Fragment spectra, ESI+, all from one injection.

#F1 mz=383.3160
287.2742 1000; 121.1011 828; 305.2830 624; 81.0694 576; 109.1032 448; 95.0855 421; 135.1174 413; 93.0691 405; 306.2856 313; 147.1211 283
C23H43O4+; most likely C23H42O4 as [M+H]+. No structure assigned. Confidence 0.92. It comes off at 432 s.
Annotated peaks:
305.2830 C21H37O+ (loss of C2H6O3)
287.2742 C21H35+ (loss of C2H8O4)
135.1174 C10H15+
121.1011 C9H13+
95.0855 C7H11+
93.0691 C7H9+
81.0694 C6H9+
Candidates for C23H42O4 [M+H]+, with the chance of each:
0.37 2,4-dihydroxyhenicosa-12,15-dienyl acetate, CCCCCC=CCC=CCCCCCCCC(O)CC(O)COC(C)=O
0.63 other

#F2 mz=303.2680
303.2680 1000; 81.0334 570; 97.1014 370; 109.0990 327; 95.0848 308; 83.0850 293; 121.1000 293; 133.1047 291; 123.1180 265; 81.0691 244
Composition C21H35O+; not identified further. Confidence 0.98. It comes off at 435 s.
Annotated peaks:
303.2680 C21H35O+ precursor
97.1014 C7H13+
95.0848 C7H11+
83.0850 C6H11+
81.0691 C6H9+
81.0334 C5H5O+
Candidates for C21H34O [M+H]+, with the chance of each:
0.14 CC1=CCC2(C)C3CCC4(C)C(O)CCC4C3CCC2(C)C1
0.12 CCC1CCC2C3CCC4CCCC(=O)C4(C)C3CCC12C
0.07 CCC1C(=O)CC2C3CCC4CCCCC4(C)C3CCC12C
0.04 C=CCC1(C)CCC2C(CCC3C(C)(C)CCCC23C)C1=O
0.03 CC1CCC2(C)C(CCC3C4CCC(=O)C4(C)CCC32)C1C
0.60 other

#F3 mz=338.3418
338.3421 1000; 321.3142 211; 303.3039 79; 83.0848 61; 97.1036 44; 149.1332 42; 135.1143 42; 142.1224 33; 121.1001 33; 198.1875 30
C22H44NO+; most likely C22H43NO as [M+H]+. No structure assigned. Confidence 0.97. It comes off at 500 s.
Annotated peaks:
338.3421 C22H44NO+ precursor
321.3142 C22H41O+ (loss of NH3)
303.3039 C22H39+ (loss of H2O + NH3)
149.1332 C11H17+
142.1224 C8H16NO+
83.0848 C6H11+

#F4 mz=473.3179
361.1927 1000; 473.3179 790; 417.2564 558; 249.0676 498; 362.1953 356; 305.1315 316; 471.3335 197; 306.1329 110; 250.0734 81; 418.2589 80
C29H46O3P+; most likely C29H45O3P as [M+H]+. No structure assigned. Class: Benzene and substituted derivatives. Confidence 0.91. It comes off at 500 s.
Annotated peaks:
473.3179 C29H46O3P+ precursor
417.2564 C25H38O3P+ (loss of C4H8)
361.1927 C21H30O3P+
305.1315 C17H22O3P+
249.0676 C13H14O3P+
Candidates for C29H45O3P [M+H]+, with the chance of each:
0.25 CC(C)(C)c1ccc(OP(C)(=O)Oc2ccc(C(C)(C)C)cc2C(C)(C)C)c(C(C)(C)C)c1
0.14 bis(2,4-ditert-butylphenyl) methyl phosphite, COP(Oc1ccc(C(C)(C)C)cc1C(C)(C)C)Oc1ccc(C(C)(C)C)cc1C(C)(C)C
0.11 Cc1cc(C(C)(C)C)c(OP(O)Oc2ccc(C(C)(C)C)cc2C(C)(C)C)c(C(C)(C)C)c1
0.50 other

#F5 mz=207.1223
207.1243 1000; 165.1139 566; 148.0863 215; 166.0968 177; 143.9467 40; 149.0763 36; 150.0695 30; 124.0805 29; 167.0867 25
Composition C10H15N4O+; not identified further. Confidence 0.92. It comes off at 510 s.
Annotated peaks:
207.1243 C10H15N4O+ precursor
166.0968 C8H12N3O+ (loss of C2H3N)
165.1139 C8H13N4+ (loss of C2H2O)
148.0863 C8H10N3+ (loss of C2H5NO)

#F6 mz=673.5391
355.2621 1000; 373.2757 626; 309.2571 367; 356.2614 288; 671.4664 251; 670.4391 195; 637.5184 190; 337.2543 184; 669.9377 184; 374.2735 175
C42H73O6+; most likely C42H72O6 as [M+H]+. No structure assigned. Class: Steroids and steroid derivatives. Confidence 0.93. It comes off at 518 s.
Annotated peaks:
637.5184 C42H69O4+ (loss of 2 H2O)
373.2757 C24H37O3+
355.2621 C24H35O2+
337.2543 C24H33O+
309.2571 C23H33+

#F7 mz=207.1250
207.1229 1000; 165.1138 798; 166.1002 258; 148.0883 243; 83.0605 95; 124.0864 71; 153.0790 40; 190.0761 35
Composition C10H15N4O+; not identified further. Confidence 1.00. It comes off at 520 s.
Annotated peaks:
207.1229 C10H15N4O+ precursor
165.1138 C8H13N4+ (loss of C2H2O)
124.0864 C6H10N3+ (loss of C4H5NO)
83.0605 C4H7N2+

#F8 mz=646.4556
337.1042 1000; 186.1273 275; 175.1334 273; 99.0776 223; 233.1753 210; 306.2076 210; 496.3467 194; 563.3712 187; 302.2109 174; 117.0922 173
No annotation. It comes off at 581 s.

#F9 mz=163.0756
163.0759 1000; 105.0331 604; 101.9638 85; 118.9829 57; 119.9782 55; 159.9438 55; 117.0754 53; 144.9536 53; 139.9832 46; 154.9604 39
C10H11O2+; most likely C10H10O2 as [M+H]+. No structure assigned. Confidence 0.96. It comes off at 740 s.
Annotated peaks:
163.0759 C10H11O2+ precursor
105.0331 C7H5O+ (loss of C3H6O)
Candidates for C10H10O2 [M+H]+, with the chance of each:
0.30 Benzoylacetone, CC(=O)CC(=O)c1ccccc1
0.13 Allyl benzoate, C=CCOC(=O)c1ccccc1
0.12 1-(7-methoxycyclohepta-1,3,4,6-tetraen-1-yl)ethanone, COC1=CC=C=CC=C1C(C)=O
0.45 other

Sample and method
Species: Homo sapiens
Instrument: maXis
Study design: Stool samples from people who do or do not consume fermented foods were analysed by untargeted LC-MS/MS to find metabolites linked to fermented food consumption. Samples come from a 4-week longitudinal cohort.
Material: feces
Study: Danone fermentation study
MassIVE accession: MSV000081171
